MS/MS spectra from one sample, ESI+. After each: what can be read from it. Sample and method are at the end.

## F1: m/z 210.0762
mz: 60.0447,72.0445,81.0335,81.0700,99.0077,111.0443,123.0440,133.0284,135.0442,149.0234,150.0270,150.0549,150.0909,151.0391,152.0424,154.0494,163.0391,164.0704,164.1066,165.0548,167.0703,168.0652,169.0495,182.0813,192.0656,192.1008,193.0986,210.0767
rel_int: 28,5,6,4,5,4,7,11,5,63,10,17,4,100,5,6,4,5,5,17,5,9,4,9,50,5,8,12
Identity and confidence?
The ion is C10H12NO4+. Elutes at 1.5 min.
Peaks: m/z 60.0447 C2H6NO+; m/z 72.0445 C3H6NO+; m/z 81.0335 C5H5O+; m/z 81.0700 C6H9+; m/z 99.0077 C4H3O3+; m/z 111.0443 C6H7O2+ (C4H5NO2 lost); m/z 123.0440 C7H7O2+ (C3H5NO2 lost); m/z 133.0284 C8H5O2+ (C2H7NO2 lost); m/z 135.0442 C8H7O2+ (C2H5NO2 lost); m/z 149.0234 C8H5O3+ (C2H7NO lost); m/z 150.0549 C8H8NO2+ (C2H4O2 lost); m/z 151.0391 C8H7O3+ (C2H5NO lost); m/z 154.0494 C7H8NO3+ (C3H4O lost); m/z 163.0391 C9H7O3+ (CH5NO lost); m/z 164.0704 C9H10NO2+ (CH2O2 lost); m/z 165.0548 C9H9O3+ (CH3NO lost); m/z 167.0703 C9H11O3+ (HNCO lost); m/z 168.0652 C8H10NO3+ (C2H2O lost); m/z 169.0495 C8H9O4+ (C2H3N lost); m/z 182.0813 C9H12NO3+ (CO lost); m/z 192.0656 C10H10NO3+ (H2O lost); m/z 210.0767 C10H12NO4+ precursor

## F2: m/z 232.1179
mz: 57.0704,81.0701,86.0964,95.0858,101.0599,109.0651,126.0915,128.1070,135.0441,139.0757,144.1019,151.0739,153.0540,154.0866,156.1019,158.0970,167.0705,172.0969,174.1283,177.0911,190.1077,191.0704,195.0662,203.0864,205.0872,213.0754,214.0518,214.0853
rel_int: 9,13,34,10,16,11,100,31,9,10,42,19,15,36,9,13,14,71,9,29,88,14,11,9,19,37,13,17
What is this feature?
C10H18NO5+; most likely C10H17NO5 as [M+H]+. No structure assigned. Class: Carboxylic acids and derivatives. Elutes at 1.6 min.
Peaks: m/z 57.0704 C4H9+; m/z 81.0701 C6H9+; m/z 86.0964 C5H12N+; m/z 95.0858 C7H11+; m/z 101.0599 C5H9O2+; m/z 109.0651 C7H9O+; m/z 126.0915 C7H12NO+; m/z 128.1070 C7H14NO+; m/z 135.0441 C8H7O2+ (C2H11NO3 lost); m/z 139.0757 C8H11O2+ (C2H7NO3 lost); m/z 144.1019 C7H14NO2+ (C3H4O3 lost); m/z 153.0540 C8H9O3+ (C2H9NO2 lost); m/z 154.0866 C8H12NO2+ (C2H6O3 lost); m/z 156.1019 C8H14NO2+ (C2H4O3 lost); m/z 167.0705 C9H11O3+ (CH7NO2 lost); m/z 172.0969 C8H14NO3+ (C2H4O2 lost); m/z 190.1077 C8H16NO4+ (C2H2O lost)
Chance of each structure for C10H17NO5 [M+H]+: 2-acetamidooctanedioic acid, CC(=O)NC(CCCCCC(=O)O)C(=O)O (0.12); not listed (0.88)

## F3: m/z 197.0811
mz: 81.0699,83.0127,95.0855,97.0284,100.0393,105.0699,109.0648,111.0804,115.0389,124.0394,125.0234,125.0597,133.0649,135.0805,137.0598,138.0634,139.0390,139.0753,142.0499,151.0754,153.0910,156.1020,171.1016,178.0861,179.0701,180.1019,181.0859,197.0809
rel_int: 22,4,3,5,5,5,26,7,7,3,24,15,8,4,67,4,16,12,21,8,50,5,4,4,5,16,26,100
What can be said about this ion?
C10H13O4+; most likely C10H12O4 as [M+H]+. No structure assigned. Elutes at 1.6 min.
Peaks: m/z 81.0699 C6H9+; m/z 83.0127 C4H3O2+; m/z 95.0855 C7H11+; m/z 97.0284 C5H5O2+; m/z 105.0699 C8H9+ (C2H4O4 lost); m/z 109.0648 C7H9O+ (C3H4O3 lost); m/z 111.0804 C7H11O+ (C3H2O3 lost); m/z 115.0389 C5H7O3+ (C5H6O lost); m/z 125.0234 C6H5O3+ (C4H8O lost); m/z 125.0597 C7H9O2+ (C3H4O2 lost); m/z 133.0649 C9H9O+ (CH2O2 + H2O lost); m/z 135.0805 C9H11O+ (CH2O3 lost); m/z 137.0598 C8H9O2+ (C2H4O2 lost); m/z 139.0390 C7H7O3+ (C3H6O lost); m/z 139.0753 C8H11O2+ (C2H2O2 lost); m/z 151.0754 C9H11O2+ (CH2O2 lost); m/z 153.0910 C9H13O2+ (CO2 lost); m/z 179.0701 C10H11O3+ (H2O lost); m/z 197.0809 C10H13O4+ precursor

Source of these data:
Sample origin: Alternaria
Instrument: Q Exactive
Study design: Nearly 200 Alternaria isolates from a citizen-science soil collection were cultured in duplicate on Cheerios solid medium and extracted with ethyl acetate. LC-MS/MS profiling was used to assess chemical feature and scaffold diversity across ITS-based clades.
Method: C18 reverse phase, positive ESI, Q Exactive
Material: fungal culture extract
Extract: ethyl acetate
Time: 3 weeks
Data set: Chemical and Genetic Fungal Diversity
Repository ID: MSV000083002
